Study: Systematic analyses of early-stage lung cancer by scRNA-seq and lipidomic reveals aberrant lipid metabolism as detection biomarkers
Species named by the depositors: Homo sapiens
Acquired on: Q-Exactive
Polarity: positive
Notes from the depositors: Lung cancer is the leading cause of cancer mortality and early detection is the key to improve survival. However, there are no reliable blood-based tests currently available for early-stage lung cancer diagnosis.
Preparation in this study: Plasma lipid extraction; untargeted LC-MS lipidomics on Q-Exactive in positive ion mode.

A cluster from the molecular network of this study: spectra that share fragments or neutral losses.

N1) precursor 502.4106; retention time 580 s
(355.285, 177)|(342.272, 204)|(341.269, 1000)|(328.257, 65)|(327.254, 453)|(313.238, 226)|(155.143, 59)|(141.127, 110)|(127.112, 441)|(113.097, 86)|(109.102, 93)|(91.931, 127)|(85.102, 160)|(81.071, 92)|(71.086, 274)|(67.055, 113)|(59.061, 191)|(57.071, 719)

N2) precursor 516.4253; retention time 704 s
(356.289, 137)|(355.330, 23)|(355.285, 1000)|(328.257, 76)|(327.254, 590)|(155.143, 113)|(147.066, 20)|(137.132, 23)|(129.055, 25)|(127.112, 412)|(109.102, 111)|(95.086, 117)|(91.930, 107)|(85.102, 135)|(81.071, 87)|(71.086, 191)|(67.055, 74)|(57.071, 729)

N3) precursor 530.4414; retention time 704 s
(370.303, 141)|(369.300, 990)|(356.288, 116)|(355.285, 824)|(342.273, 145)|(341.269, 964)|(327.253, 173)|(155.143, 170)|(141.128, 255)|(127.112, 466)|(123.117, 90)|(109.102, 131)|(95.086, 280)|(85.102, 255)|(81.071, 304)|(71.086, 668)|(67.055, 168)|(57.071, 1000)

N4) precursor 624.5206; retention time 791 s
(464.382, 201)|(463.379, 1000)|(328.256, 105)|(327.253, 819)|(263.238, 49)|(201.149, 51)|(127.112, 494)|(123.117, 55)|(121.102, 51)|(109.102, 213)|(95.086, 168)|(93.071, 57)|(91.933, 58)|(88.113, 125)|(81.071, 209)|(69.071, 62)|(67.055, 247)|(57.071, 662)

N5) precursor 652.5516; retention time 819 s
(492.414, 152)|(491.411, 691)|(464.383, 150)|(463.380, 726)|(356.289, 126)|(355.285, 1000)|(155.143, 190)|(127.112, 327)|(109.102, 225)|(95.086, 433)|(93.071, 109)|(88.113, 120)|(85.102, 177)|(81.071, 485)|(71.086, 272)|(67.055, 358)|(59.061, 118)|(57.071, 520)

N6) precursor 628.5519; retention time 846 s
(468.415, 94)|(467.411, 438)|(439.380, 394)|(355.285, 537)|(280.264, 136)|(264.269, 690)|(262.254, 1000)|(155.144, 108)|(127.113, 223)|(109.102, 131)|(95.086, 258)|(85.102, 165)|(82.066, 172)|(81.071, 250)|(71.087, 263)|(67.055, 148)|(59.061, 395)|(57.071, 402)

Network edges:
N3 vs N1: delta m/z 28.031, +C2H4
N2 vs N1: delta m/z 14.015, +CH2
N5 vs N3: delta m/z 122.110, +C9H14
N6 vs N3: delta m/z 98.111, +C7H14
N4 vs N2: delta m/z 108.095, +C8H12

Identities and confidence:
N1: Fragments: 341.269 C20H37O4+, 327.254 C19H35O4+, 313.238 C18H33O4+, 127.112 C8H15O+, 71.086 C5H11+, 57.071 C4H9+. Likely formula C28H52O6 ([M+NH4]+, ion C28H56NO6+). Class: Glycerolipids. (p = 0.98)
N3: Likely formula C30H56O6 ([M+NH4]+, ion C30H60NO6+). Class: Glycerolipids.
N2: Likely formula C29H54O6 ([M+NH4]+, ion C29H58NO6+). Class: Glycerolipids.
N5: The ion is C39H74NO6+. Class: Glycerolipids.
N6: The ion is C37H74NO6+. Class: Glycerolipids.
N4: The ion is C37H70NO6+. Class: Glycerolipids.
